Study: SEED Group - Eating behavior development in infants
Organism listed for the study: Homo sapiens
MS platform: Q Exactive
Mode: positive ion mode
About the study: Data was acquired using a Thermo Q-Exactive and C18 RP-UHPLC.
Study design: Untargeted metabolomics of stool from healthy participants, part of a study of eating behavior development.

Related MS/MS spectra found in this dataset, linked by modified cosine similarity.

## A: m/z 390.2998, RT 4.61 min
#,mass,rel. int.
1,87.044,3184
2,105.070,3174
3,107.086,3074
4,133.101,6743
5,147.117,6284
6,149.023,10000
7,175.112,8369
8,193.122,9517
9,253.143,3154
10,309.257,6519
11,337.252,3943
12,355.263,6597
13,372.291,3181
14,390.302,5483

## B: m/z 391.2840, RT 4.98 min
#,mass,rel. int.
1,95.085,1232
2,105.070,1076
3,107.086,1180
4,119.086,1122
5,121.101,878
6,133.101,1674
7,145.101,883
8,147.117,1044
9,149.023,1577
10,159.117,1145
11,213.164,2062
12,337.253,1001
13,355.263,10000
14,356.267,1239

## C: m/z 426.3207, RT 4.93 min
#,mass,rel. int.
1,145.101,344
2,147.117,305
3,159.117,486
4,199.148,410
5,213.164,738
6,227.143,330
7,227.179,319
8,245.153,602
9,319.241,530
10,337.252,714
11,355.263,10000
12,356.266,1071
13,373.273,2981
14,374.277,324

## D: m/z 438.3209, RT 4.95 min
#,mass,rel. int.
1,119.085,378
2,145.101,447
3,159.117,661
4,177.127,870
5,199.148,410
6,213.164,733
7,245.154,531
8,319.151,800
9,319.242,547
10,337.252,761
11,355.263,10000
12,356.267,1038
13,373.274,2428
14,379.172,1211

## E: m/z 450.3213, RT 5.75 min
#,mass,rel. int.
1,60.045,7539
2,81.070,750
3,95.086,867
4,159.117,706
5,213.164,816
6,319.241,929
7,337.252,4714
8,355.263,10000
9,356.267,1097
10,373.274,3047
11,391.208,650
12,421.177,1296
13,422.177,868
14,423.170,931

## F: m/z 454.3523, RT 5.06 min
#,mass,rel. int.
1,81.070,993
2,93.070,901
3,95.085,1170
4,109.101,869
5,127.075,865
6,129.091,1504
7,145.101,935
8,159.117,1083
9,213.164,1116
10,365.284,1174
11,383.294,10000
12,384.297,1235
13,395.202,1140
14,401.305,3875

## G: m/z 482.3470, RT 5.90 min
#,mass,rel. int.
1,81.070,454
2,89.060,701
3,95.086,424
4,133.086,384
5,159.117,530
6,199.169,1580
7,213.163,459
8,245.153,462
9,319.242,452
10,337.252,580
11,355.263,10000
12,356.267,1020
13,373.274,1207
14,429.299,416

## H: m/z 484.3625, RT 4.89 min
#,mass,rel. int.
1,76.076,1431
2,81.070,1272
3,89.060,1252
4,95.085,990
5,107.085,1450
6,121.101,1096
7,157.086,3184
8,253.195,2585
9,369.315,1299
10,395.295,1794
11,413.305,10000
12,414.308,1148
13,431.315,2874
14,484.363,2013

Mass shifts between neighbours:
D - C: 12.000 (+C)
G - C: 56.026 (+C3H4O)
C - B: 35.037 (+H5NO)
F - C: 28.032 (+C2H4)
E - C: 24.001 (+C2)
B - A: 0.984 (+O -HN)
H - F: 30.010 (+CH2O)

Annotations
C: cholic acid, C24H40O5, [M+NH4]+, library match (level 2). SMILES CC(CCC(=O)O)C1CCC2C3C(O)CC4CC(O)CCC4(C)C3CC(O)C12C. Belongs to Lipids and lipid-like molecules > Steroids and steroid derivatives.
D: analog of C with +C: C25H40O5 as [M+NH4]+ (level 3).
G: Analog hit: CA Succinoyl AP1 5 | CC(CCC(=O)O)C1CCC2C3C(O)CC4CC(OC(=O)CCC(=O)O)CCC4(C)C3CC(O)C12C | [M+NH4]+ | delta -43.9898 | -CO2. 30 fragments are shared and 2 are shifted. Formula C27H44O6, [M+NH4]+. Likely change: a carboxyl group missing. The link is tentative.
B: Neutral formula C24H40O5 ([M+H-H2O]+); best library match cholic acid, SMILES CC(CCC(=O)O)C1CCC2C3C(O)CC4CC(O)CCC4(C)C3CC(O)C12C. Alternative with the same formula: 1beta,3alpha,7alpha-Trihydroxy-5beta-cholan-24-oic Acid (CC(CCC(=O)O)C1CCC2C3C(O)CC4CC(O)CC(O)C4(C)C3CCC12C).
F: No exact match. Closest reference: trihydroxycholestanoic acid, CC(CCCC(C)C1CCC2C3C(O)CC4CC(O)CCC4(C)C3CC(O)C12C)C(=O)O ([M+NH4]+ 468.3684), shifted by -14.0157 (-CH2). 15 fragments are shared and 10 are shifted. So [M+NH4]+ of C26H44O5. The scaffold is a hypothesis.
E: Tentative composition C26H44NO5+.
A: Composition C24H40NO3+; not identified further.
H: Composition C27H50NO6+; not identified further. Class: Steroids and steroid derivatives.
